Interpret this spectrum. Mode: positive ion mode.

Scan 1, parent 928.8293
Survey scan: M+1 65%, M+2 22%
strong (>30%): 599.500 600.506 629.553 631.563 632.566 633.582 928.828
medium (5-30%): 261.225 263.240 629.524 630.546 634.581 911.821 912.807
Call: The ion is C59H110NO6+. Likely class: Glycerolipids. Elutes at 552 s. Energy setting: 20.
Peak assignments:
- 928.828 C59H110NO6+ (precursor)
- 912.807 C58H106NO6+ (CH4 lost)
- 634.581 C40H76NO4+
- 633.582 C41H77O4+
- 631.563 C41H75O4+
- 630.546 C40H72NO4+
- 629.553 C41H73O4+
- 599.500 C39H67O4+

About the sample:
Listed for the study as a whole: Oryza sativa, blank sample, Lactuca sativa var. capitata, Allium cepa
Mass spectrometer: Waters Xevo G2 Q-Tof
Sample metadata: organism: Fragaria x ananassa; tissue: fruit
Title: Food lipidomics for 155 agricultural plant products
